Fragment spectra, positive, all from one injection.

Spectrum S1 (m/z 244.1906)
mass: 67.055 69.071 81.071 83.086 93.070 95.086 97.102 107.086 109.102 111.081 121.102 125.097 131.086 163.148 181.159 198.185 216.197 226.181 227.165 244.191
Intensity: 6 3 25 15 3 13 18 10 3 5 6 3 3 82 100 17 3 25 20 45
ion: [C5H7+] - [C6H9+] [C6H11+] - [C7H11+] [C7H13+] [C8H11+] - [C7H11O+] [C9H13+] - - [C12H19+ (CH7NO3 lost)] [C12H21O+ (CH5NO2 lost)] [C12H24NO+ (CH2O2 lost)] - [C13H24NO2+ (H2O lost)] [C13H23O3+ (NH3 lost)] [C13H26NO3+ (precursor)]
Assignment: Composition C13H26NO3+; not identified further. Retention time: 813 s.

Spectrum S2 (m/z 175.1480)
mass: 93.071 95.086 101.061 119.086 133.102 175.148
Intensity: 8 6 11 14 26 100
ion: [C7H9+ (C6H10 lost)] [C7H11+ (C6H8 lost)] - [C9H11+ (C4H8 lost)] [C10H13+ (C3H6 lost)] [C13H19+ (precursor)]
Assignment: Composition C13H19+; not identified further. Possibly formed in the source. Retention time: 813 s.

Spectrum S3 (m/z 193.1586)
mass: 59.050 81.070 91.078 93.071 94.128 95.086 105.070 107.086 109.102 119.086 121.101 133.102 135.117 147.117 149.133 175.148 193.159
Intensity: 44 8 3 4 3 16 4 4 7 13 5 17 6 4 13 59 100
ion: [C3H7O+] [C6H9+] - [C7H9+] - [C7H11+ (C6H10O lost)] [C8H9+ (C5H12O lost)] [C8H11+ (C5H10O lost)] [C8H13+ (C5H8O lost)] [C9H11+ (C4H10O lost)] [C9H13+ (C4H8O lost)] [C10H13+ (C3H8O lost)] [C10H15+ (C3H6O lost)] [C11H15+ (C2H6O lost)] [C11H17+ (C2H4O lost)] [C13H19+ (H2O lost)] [C13H21O+ (precursor)]
Assignment: Composition C13H21O+; not identified further. Possibly formed in the source. Retention time: 815 s.

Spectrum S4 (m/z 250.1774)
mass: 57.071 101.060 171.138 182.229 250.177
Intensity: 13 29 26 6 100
ion: [C4H9+] [C5H9O2+] [C10H19O2+ (C3H6NNa lost)] - [C13H25NNaO2+ (precursor)]
Assignment: C13H25NNaO2+; most likely C13H25NO2 as [M+Na]+. No structure assigned. Likely class: Fatty Acyls. This ion alone may not settle the call. Retention time: 816 s.

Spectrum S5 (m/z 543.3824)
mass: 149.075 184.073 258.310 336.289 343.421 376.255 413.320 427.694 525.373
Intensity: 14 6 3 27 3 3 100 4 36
ion: [C5H13N2OS+] - - [C21H38NO2+] - - [C23H45N2O2S+] - [C29H53N2O4S+ (H2O lost)]
Assignment: C29H55N2O5S+; most likely C29H54N2O5S as [M+H]+. No structure assigned. Likely class: Fatty Acyls. Retention time: 817 s.
Ranked candidates for C29H54N2O5S [M+H]+: CCCCCCCCC=CCCCCCCCC(=O)SCCNC(=O)CCNC(=O)C(O)C(C)(C)CO (in silico) 17%; other 83%

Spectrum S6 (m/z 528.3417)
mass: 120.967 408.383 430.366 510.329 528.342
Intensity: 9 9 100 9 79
ion: - [C24H51NNaO2+] [C26H49NNaO2+ (H3PO4 lost)] - [C26H52NNaO6P+ (precursor)]
Assignment: [M+Na]+ of CerP 26:1;O2, C26H52NO6P. Retention time: 828 s.

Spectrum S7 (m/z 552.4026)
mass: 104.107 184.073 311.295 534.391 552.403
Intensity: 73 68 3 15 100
ion: [C5H14NO+] - [C20H39O2+] [C28H57NO6P+ (H2O lost)] [C28H59NO7P+ (precursor)]
Assignment: Level 3: LPC 20:0 | C28H58NO7P | [M+H]+. Retention time: 835 s.

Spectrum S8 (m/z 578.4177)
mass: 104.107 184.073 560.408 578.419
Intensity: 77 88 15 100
ion: [C5H14NO+] - [C30H59NO6P+ (H2O lost)] [C30H61NO7P+ (precursor)]
Assignment: Lipid: LPC 22:1 (C30H60NO7P, [M+H]+). Double-bond position and branching are not determined. Retention time: 837 s.

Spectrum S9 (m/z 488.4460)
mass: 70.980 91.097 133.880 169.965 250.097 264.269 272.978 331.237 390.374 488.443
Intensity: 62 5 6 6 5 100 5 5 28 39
ion: - - - - - [C18H34N+] - - [C26H48NO+ (C6H10O lost)] [C32H58NO2+ (precursor)]
Assignment: Head-group and chain ions give ceramide: Cer 18:1;O2/14:2, C32H59NO3, [M+H-H2O]+. Double-bond positions are not determined. Retention time: 842 s.

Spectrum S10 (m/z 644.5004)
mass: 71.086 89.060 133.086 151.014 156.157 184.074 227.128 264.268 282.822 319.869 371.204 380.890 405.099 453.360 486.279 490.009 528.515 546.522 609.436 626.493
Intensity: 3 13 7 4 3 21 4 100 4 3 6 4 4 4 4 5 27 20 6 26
ion: - - - - - - - [C18H34N+] - - - - - - - - - [C36H68NO2+ (H3PO4 lost)] - [C36H69NO5P+ (H2O lost)]
Assignment: C36H71NO6P+; most likely C36H70NO6P as [M+H]+. No structure assigned. Likely class: Sphingolipids. Retention time: 845 s.

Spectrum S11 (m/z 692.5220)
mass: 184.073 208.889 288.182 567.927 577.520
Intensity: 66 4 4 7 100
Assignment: phosphatidylcholine; PC 29:0; C37H74NO8P; [M+H]+. Only the total of carbons and double bonds is known. Retention time: 846 s.

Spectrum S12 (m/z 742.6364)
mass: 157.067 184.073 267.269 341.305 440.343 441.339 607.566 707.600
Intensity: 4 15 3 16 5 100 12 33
ion: - - - [C21H41O3+] - - [C39H75O4+] [C47H79O4+ (H2O + NH3 lost)]
Assignment: DG 18:0_26:6, C47H80O5, [M+NH4]+; diacylglycerol by its class-specific fragments. Double-bond positions are not determined. Retention time: 855 s.

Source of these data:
Species: Mus musculus
Acquired on: Q Exactive
Genotype: wild type
Extract: chloroform lipid extract, 3x diluted
Material: whole brain
Study: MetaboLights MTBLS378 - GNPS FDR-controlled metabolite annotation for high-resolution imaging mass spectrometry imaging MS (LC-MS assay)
Keywords: GNPS Metabolomics MetaboLights
